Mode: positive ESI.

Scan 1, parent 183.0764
183.0766:36[precursor] 155.0812:16[C7H11N2O2+] 137.0708:48[C7H9N2O+] 120.0442:8[C7H6NO+] 116.9660:14 113.9634:36 113.0707:17[C5H9N2O+] 109.0759:9[C6H9N2+] 101.0705:8[C4H9N2O+] 98.9554:13 95.0488:8[C6H7O+] 90.9475:16 84.0441:100[C4H6NO+] 72.9368:20 72.0805:16 72.0442:8[C3H6NO+] 70.9576:20 70.0648:17[C4H8N+] 56.9419:8 56.0493:20[C3H6N+] 55.9342:33 55.0176:52[C3H3O+]
Call: The ion is C8H11N2O3+. It comes off at 1.2 min.

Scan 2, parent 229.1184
187.1076:2 183.1127:12[C9H15N2O2+] 155.1177:3 154.9815:4 142.9816:3 142.0858:3 141.1016:1 138.0912:5[C8H12NO+] 130.0496:2 124.0752:3 118.0859:15[C5H12NO2+] 116.9659:2 100.0754:2 86.0959:1 84.0803:1 84.0440:92[C4H6NO+] 82.0648:2 72.0804:100[C4H10N+] 70.0648:8[C4H8N+] 58.0649:14[C3H8N+] 56.0493:4 55.0540:9[C4H7+]
Call: The ion is C10H17N2O4+. Class: Carboxylic acids and derivatives. It comes off at 1.3 min.
Possible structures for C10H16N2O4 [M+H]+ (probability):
Pyroglutamylvaline, CC(C)C(NC(=O)C1CCC(=O)N1)C(=O)O 29%
3-(3,6-dioxo-5-propan-2-ylpiperazin-2-yl)propanoic acid, CC(C)C1NC(=O)C(CCC(=O)O)NC1=O 7%
none of these 64%

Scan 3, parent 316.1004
316.1006:79[precursor] 298.0917:10 244.0791:75[C8H15NNaO6+] 226.0687:100[C8H13NNaO5+] 215.1364:5 208.0582:21[C8H11NNaO4+] 176.0707:6 170.0813:7 152.0701:14 148.0373:8[C6H7NNaO2+] 143.1010:5 142.0974:7 138.0546:6[C7H8NO2+] 130.0499:7 128.0704:7 126.0549:6[C6H8NO2+] 116.0705:14 113.0208:10[C3H6NaO3+] 84.0805:35 84.0440:15[C4H6NO+] 70.0648:15 60.0442:8[C2H6NO+]
Call: [M+Na]+ of C11H19NO8. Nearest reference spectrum N-Acetylmuramic Acid, CC(=O)NC1C(O)OC(CO)C(O)C1OC(C)C(=O)O; the fit is partial, so an isomer is as likely. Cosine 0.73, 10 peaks. It comes off at 1.2 min.

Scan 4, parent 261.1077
183.0763:34[C8H11N2O3+] 161.0918:5[C6H13N2O3+] 156.0651:5[C7H10NO3+] 144.0653:13[C6H10NO3+] 143.0813:7[C6H11N2O2+] 136.0755:5[C8H10NO+] 130.9787:8 130.0495:8[C5H8NO3+] 120.0804:20[C8H10N+] 114.0546:5[C5H8NO2+] 101.0705:34[C4H9N2O+] 101.0229:18[C4H5O3+] 98.0597:7[C5H8NO+] 86.0960:13[C5H12N+] 86.0596:8[C4H8NO+] 85.0837:9 84.0804:21[C5H10N+] 84.0440:13[C4H6NO+] 73.0756:6[C3H9N2+] 73.0280:5[C3H5O2+] 70.0647:9[C4H8N+] 56.0492:100[C3H6N+]
Call: Ion C10H17N2O6+, likely [M+H]+ of C10H16N2O6; structure open. It comes off at 1.2 min.

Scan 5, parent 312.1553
270.1467:3 219.9428:3 213.1233:27[C10H17N2O3+] 196.0972:5[C10H14NO3+] 195.1126:29[C10H15N2O2+] 183.1126:4 181.0541:2 178.0865:5[C10H12NO2+] 167.1176:8[C9H15N2O+] 150.0914:6[C9H12NO+] 150.0773:11 141.1021:20[C7H13N2O+] 112.0754:3 110.0593:2 100.0389:5[C4H6NO2+] 96.0443:4[C5H6NO+] 86.0959:10[C5H12N+] 86.0597:7[C4H8NO+] 84.0805:100[C5H10N+] 84.0441:9[C4H6NO+] 82.0647:20[C5H8N+] 70.0649:6[C4H8N+]
Call: The ion is C14H22N3O5+. It comes off at 1.3 min.

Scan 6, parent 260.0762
260.0762:9[precursor] 224.0549:9[C10H10NO5+] 196.0607:9[C9H10NO4+] 178.0492:10[C9H8NO3+] 168.0655:10[C8H10NO3+] 150.0547:28[C8H8NO2+] 143.1174:10 140.0703:8[C7H10NO2+] 130.0497:20[C5H8NO3+] 129.1018:7 122.0596:10[C7H8NO+] 112.0390:10[C5H6NO2+] 94.0647:6[C6H8N+] 86.0960:13 85.0838:5 85.0280:15[C4H5O2+] 84.0804:100[C5H10N+] 84.0441:28[C4H6NO+] 72.0804:58[C4H10N+] 70.0648:5[C4H8N+] 56.0492:6[C3H6N+] 55.0540:6[C4H7+]
Call: Tentative composition C10H14NO7+. It comes off at 1.3 min.
Possible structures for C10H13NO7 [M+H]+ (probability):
O=C(O)CCC(C(=O)O)n1c(O)cc(CO)c1O (in silico) 6%
2-(4-carboxy-2-oxopyrrolidin-1-yl)pentanedioic acid, O=C(O)CCC(C(=O)O)N1CC(C(=O)O)CC1=O 4%
O=C(O)CCC(C(=O)O)N1C(=O)CCC1C(=O)O (in silico) 3%
none of these 87%

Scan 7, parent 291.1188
255.0981:2 231.0979:4[C9H15N2O5+] 227.1028:7[C10H15N2O4+] 186.0760:11[C8H12NO4+] 185.0921:5[C8H13N2O3+] 173.0917:4 168.0653:4[C8H10NO3+] 160.9741:5 144.0653:4 140.0705:13[C7H10NO2+] 130.9787:3 130.0496:100[C5H8NO3+] 128.0704:32[C6H10NO2+] 120.0653:21[C4H10NO3+] 112.0754:4[C6H10NO+] 102.0547:24[C4H8NO2+] 101.0229:2 84.0805:3 84.0441:43[C4H6NO+] 82.0648:5[C5H8N+] 74.0597:25[C3H8NO+] 70.0648:5[C4H8N+]
Call: Ion C11H19N2O7+, likely [M+H]+ of C11H18N2O7; structure open. It comes off at 1.2 min.
Possible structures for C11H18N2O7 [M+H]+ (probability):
CC(=O)NC(CCC(=O)NC(C(=O)O)C(C)O)C(=O)O (in silico) 13%
none of these 87%

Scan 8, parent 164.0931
164.0929:100[precursor] 147.0663:49[C7H7N4+] 146.0598:3 136.0754:5 126.0546:1 123.0661:5[C5H7N4+] 122.0710:27[C6H8N3+] 120.0555:2 108.0441:1 106.0396:15[C5H4N3+] 95.0600:1 93.0441:1 91.0540:1 90.9476:1 82.0398:1 81.0443:2[C4H5N2+] 80.0494:1 79.0287:6[C4H3N2+] 72.9368:1 55.9341:2 55.0289:1 54.0336:1
Call: Ion C7H10N5+, likely [M+H]+ of C7H9N5; structure open. It comes off at 1.2 min.

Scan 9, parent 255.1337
196.0968:1 195.1129:2 150.0914:2 126.0912:47[C7H12NO+] 122.0962:1 112.0755:1 96.0442:2 95.0601:12[C5H7N2+] 84.0805:100[C5H10N+] 84.0441:3 82.0649:4[C5H8N+] 56.0493:2
Call: Tentative composition C12H19N2O4+. It comes off at 1.2 min.

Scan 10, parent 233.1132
187.1080:7[C8H15N2O3+] 173.0921:2 152.0702:15[C8H10NO2+] 142.0859:7[C7H12NO2+] 128.0703:16[C6H10NO2+] 127.0863:15[C6H11N2O+] 124.9293:2 118.0859:21[C5H12NO2+] 110.0235:7[C5H4NO2+] 99.0914:11[C5H11N2+] 98.0233:7[C4H4NO2+] 88.0389:44[C3H6NO2+] 86.0961:24[C5H12N+] 85.0395:4 84.0440:4[C4H6NO+] 82.0648:7[C5H8N+] 72.0804:100[C4H10N+] 70.9584:2 70.0651:4 70.0285:8[C3H4NO+] 56.0493:3 55.0540:14[C4H7+]
Call: Ion C9H17N2O5+, likely [M+H]+ of C9H16N2O5; structure open. It comes off at 1.3 min.
Possible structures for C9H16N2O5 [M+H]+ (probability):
Aspartyl-Valine, CC(C)C(NC(=O)C(N)CC(=O)O)C(=O)O 14%
none of these 86%

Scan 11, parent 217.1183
199.1077:1 175.1078:3 163.0179:1 158.0809:12[C7H12NO3+] 157.0969:40[C7H13N2O2+] 140.0704:10[C7H10NO2+] 139.0864:31[C7H11N2O+] 116.0703:16[C5H10NO2+] 115.0863:17[C5H11N2O+] 112.0754:23[C6H10NO+] 99.0436:2 98.0597:66[C5H8NO+] 95.0601:2 84.0805:3 74.0597:2 71.0487:4[C4H7O+] 70.0647:100[C4H8N+] 60.0440:1 56.0492:4 55.0539:3 55.0176:3
Call: Ion C9H17N2O4+, likely [M+H]+ of C9H16N2O4; structure open. It comes off at 1.2 min.
Possible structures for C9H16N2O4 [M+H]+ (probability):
2,5-Bis(acetylamino)pentanoic acid, CC(=O)NCCCC(NC(C)=O)C(=O)O 36%
5-amino-2-(diacetylamino)pentanoic acid, CC(=O)N(C(C)=O)C(CCCN)C(=O)O 3%
none of these 61%

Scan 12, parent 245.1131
185.0928:4 181.0984:16 172.1139:4 154.0742:17[C7H10N2O2+•] 140.0712:60[C7H10NO2+] 139.0877:6 130.0504:72[C5H8NO3+] 128.0710:18[C6H10NO2+] 125.0714:10[C6H9N2O+] 120.0812:83[C8H10N+] 116.0709:4 112.0760:19[C6H10NO+] 110.0602:8[C6H8NO+] 100.0755:4 98.0603:26[C5H8NO+] 86.0602:4 84.0809:6[C5H10N+] 84.0445:60[C4H6NO+] 82.0653:4[C5H8N+] 74.0601:58[C3H8NO+] 70.0652:100[C4H8N+] 56.0496:10[C3H6N+]
Call: The ion is C10H17N2O5+. It comes off at 1.3 min.

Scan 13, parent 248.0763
166.0496:7[C8H8NO3+] 165.9922:4 158.0023:5 148.0600:5[C5H10NO4+] 147.9818:8 138.0548:57[C7H8NO2+] 131.9868:4 130.0496:40[C5H8NO3+] 110.0598:4[C6H8NO+] 102.0547:27[C4H8NO2+] 101.0230:27[C4H5O3+] 90.9474:8 87.0994:21 86.0961:24[C5H12N+] 85.0281:6[C4H5O2+] 84.0804:4[C5H10N+] 84.0441:100[C4H6NO+] 73.0281:9[C3H5O2+] 72.9368:7 56.0493:7[C3H6N+] 55.9341:12 55.0176:10[C3H3O+]
Call: Ion C9H14NO7+, likely [M+H]+ of C9H13NO7; structure open. It comes off at 1.2 min.
Possible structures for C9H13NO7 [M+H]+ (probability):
N(2)-Succinylglutamate, O=C(O)CCC(=O)NC(CCC(=O)O)C(=O)O 49%
none of these 51%

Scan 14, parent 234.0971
192.0865:9[C7H14NO5+] 147.9806:8 130.9789:16 128.0707:41[C6H10NO2+] 101.0595:34[C5H9O2+] 100.0756:18[C5H10NO+] 90.9473:12 88.0389:8[C3H6NO2+] 87.0995:47 86.0961:51[C5H12N+] 86.0603:7[C4H8NO+] 84.0807:7[C5H10N+] 84.0442:12[C4H6NO+] 83.0489:29[C5H7O+] 82.0648:17[C5H8N+] 72.9369:8 60.0442:100[C2H6NO+] 59.0491:7[C3H7O+] 57.0333:7[C3H5O+] 56.0493:18[C3H6N+] 55.9342:15 55.0540:34[C4H7+]
Call: Ion C9H16NO6+, likely [M+H]+ of C9H15NO6; structure open. It comes off at 1.2 min.

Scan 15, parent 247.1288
229.1186:3 211.1082:2 205.1183:3 188.0917:5[C8H14NO4+] 187.1077:9[C8H15N2O3+] 183.1129:4 170.0813:3 169.0971:3 142.0861:100[C7H12NO2+] 141.1021:6[C7H13N2O+] 130.0496:73[C5H8NO3+] 124.0754:18[C7H10NO+] 123.0914:3 102.0548:2 96.0805:9[C6H10N+] 86.0961:11[C5H12N+] 85.0280:2 84.0441:74[C4H6NO+] 76.0754:48[C3H10NO+] 72.0805:9[C4H10N+] 58.0649:76[C3H8N+] 56.0493:3
Call: Ion C10H19N2O5+, likely [M+H]+ of C10H18N2O5; structure open. It comes off at 1.2 min.

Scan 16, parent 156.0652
156.0652:1[precursor] 138.0548:1[C7H8NO2+] 128.0703:5[C6H10NO2+] 114.0546:19[C5H8NO2+] 110.0598:1[C6H8NO+] 96.0440:1[C5H6NO+] 90.9474:1 86.0597:100[C4H8NO+] 84.0441:1[C4H6NO+] 82.0648:2 72.9368:2 72.0441:5[C3H6NO+] 70.0648:1 69.0332:2[C4H5O+] 68.0491:23[C4H6N+] 55.0176:2[C3H3O+] 54.0336:1[C3H4N+]
Call: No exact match. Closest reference: 5-aminolevulinic acid, NCC(=O)CCC(=O)O ([M+H-H2O]+ 114.0550), shifted by +42.0106 (+C2H2O). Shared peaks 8, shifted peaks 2. That gives C7H10NO3+. Likely change: an acetyl group added. The formula is firmer than the structure. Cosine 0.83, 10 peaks. It comes off at 1.2 min.

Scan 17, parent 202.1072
202.1073:100[precursor] 148.0754:14[C9H10NO+] 142.0860:21[C7H12NO2+] 124.0753:66[C7H10NO+] 122.0597:15[C7H8NO+] 114.0546:14[C5H8NO2+] 112.0754:15[C6H10NO+] 110.0598:12[C6H8NO+] 96.0804:26[C6H10N+] 95.0488:15[C6H7O+] 94.0648:18[C6H8N+] 90.0546:83[C3H8NO2+] 86.0596:18[C4H8NO+] 84.0440:41[C4H6NO+] 83.0486:12[C5H7O+] 82.0647:17[C5H8N+] 72.0440:76[C3H6NO+] 70.0647:33[C4H8N+] 69.0331:15[C4H5O+] 60.0441:54[C2H6NO+] 56.0492:17[C3H6N+] 53.0383:16[C4H5+]
Call: The ion is C9H16NO4+. It comes off at 1.1 min.

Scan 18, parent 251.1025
251.1045:13[precursor] 205.0981:2 140.0714:9 132.9800:2 130.0505:25[C5H8NO3+] 122.0606:100[C7H8NO+] 110.0717:2 94.0654:3 84.0446:23[C4H6NO+]
Call: The ion is C12H15N2O4+. It comes off at 1.2 min.

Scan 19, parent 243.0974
183.0775:45 177.9929:8 165.9931:7 159.9820:6 156.0663:8 155.0821:9[C7H11N2O2+] 147.9824:18 143.0821:9[C6H11N2O2+] 138.0556:7[C7H8NO2+] 129.9720:7 101.0712:49[C4H9N2O+] 101.0237:25[C4H5O3+] 98.0601:10[C5H8NO+] 95.0606:12[C5H7N2+] 86.0966:11[C5H12N+] 84.0809:67[C5H10N+] 84.0446:32[C4H6NO+] 73.0761:9[C3H9N2+] 73.0286:9[C3H5O2+] 70.0653:11[C4H8N+] 56.0496:100[C3H6N+] 55.0180:8[C3H3O+]
Call: The ion is C10H15N2O5+. Class: Carboxylic acids and derivatives. It comes off at 1.2 min.

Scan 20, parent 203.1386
86.0959:100[C5H12N+] 69.0694:15[C5H9+]
Call: Ion C9H19N2O3+, likely [M+H]+ of C9H18N2O3; structure open. Class: Carboxylic acids and derivatives. It comes off at 1.3 min.
Possible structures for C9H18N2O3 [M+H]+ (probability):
Ala-Ile, CCC(C)C(NC(=O)C(C)N)C(=O)O 24%
Ala-Leu, CC(C)CC(NC(=O)C(C)N)C(=O)O 4%
none of these 72%

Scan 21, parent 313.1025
313.1033:100[precursor] 295.0935:7 267.0977:89[C12H15N2O5+] 249.0859:10[C12H13N2O4+] 221.0923:48[C11H13N2O3+] 203.0816:47[C11H11N2O2+] 183.1129:15[C9H15N2O2+] 183.0764:41[C8H11N2O3+] 175.0871:10[C10H11N2O+] 165.1017:9[C9H13N2O+] 143.0813:10[C6H11N2O2+] 142.0972:17 137.0706:21[C7H9N2O+] 136.0625:10[C7H8N2O+•] 126.0915:10[C7H12NO+] 122.0587:7 120.0443:15[C7H6NO+] 97.0758:23[C5H9N2+] 85.0282:13[C4H5O2+] 84.0805:36[C5H10N+] 84.0442:10[C4H6NO+] 74.0600:7[C3H8NO+]
Call: Tentative composition C13H17N2O7+. Another ion of the same compound would help confirm this. It comes off at 1.2 min.

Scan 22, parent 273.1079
255.0979:11[C11H15N2O5+] 231.0976:19[C9H15N2O5+] 227.1028:16[C10H15N2O4+] 185.0920:47[C8H13N2O3+] 168.0654:33[C8H10NO3+] 156.0656:7[C7H10NO3+] 150.0547:6[C8H8NO2+] 144.0654:23[C6H10NO3+] 140.0705:16[C7H10NO2+] 139.0866:10[C7H11N2O+] 130.0497:34[C5H8NO3+] 124.0752:16[C7H10NO+] 122.0597:9[C7H8NO+] 112.0754:6[C6H10NO+] 102.0546:100[C4H8NO2+] 98.0596:10[C5H8NO+] 84.0804:15[C5H10N+] 84.0441:41[C4H6NO+] 82.0649:8[C5H8N+] 74.0597:15[C3H8NO+] 70.0648:9[C4H8N+] 56.0493:72[C3H6N+]
Call: The ion is C11H17N2O6+. It comes off at 1.2 min.

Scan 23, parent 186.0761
146.0820:2 129.0551:2 128.0711:7[C6H10NO2+] 121.0652:1 116.9639:2 113.9642:1 111.0444:2 100.0760:100[C5H10NO+] 90.9480:1 85.0649:3 84.0810:7[C5H10N+] 84.0446:2 83.0493:7[C5H7O+] 82.0653:8[C5H8N+] 72.9373:2 72.0811:1 67.0544:4 60.0444:1 57.0700:2 57.0336:3 56.0496:11[C3H6N+] 55.0544:13[C4H7+]
Call: The ion is C8H12NO4+. It comes off at 1.3 min.

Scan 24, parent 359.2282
255.1336:1 213.1232:16[C10H17N2O3+] 185.1281:2 147.1124:23[C6H15N2O2+] 130.0858:21[C6H12NO2+] 129.1018:2 126.0908:100[C7H12NO+] 84.0803:72[C5H10N+] 70.0647:2
Call: Ion C16H31N4O5+, likely [M+H]+ of C16H30N4O5; structure open. It comes off at 1.3 min.
Possible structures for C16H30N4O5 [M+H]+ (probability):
CC(=O)NCCCCC(NC(C)=O)C(=O)NCCCCC(N)C(=O)O (in silico) 15%
CC(=O)NCCCCC(NC(C)=O)C(=O)NC(CCCCN)C(=O)O (in silico) 7%
none of these 78%

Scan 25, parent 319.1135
214.0714:6[C9H12NO5+] 196.0603:3 190.1266:8 189.1234:9[C8H17N2O3+] 172.0606:3 168.0654:12[C8H10NO3+] 148.0603:16[C5H10NO4+] 144.0657:2 130.0860:2 130.0497:100[C5H8NO3+] 129.1019:3 128.9866:2 127.0945:28 126.0911:41[C7H12NO+] 110.0711:2 102.0547:24[C4H8NO2+] 85.0838:18 85.0476:2 85.0279:2 84.0805:50[C5H10N+] 84.0441:68[C4H6NO+] 69.0333:2
Call: Ion C12H19N2O8+, likely [M+H]+ of C12H18N2O8; structure open. It comes off at 1.2 min.
Possible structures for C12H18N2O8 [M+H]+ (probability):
CC(=O)NC(CCC(=O)NC(CCC(=O)O)C(=O)O)C(=O)O (in silico) 15%
CC(=O)NC(CCC(=O)O)C(=O)NC(CCC(=O)O)C(=O)O 7%
none of these 78%

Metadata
Organism: Amycolatopsis japonicum
Mass spectrometer: Orbitrap ID-X
Preparation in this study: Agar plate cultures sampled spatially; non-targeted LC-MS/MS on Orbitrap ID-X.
Setting: agar plate
Genotype: EDDS gene deletion mutant
Project: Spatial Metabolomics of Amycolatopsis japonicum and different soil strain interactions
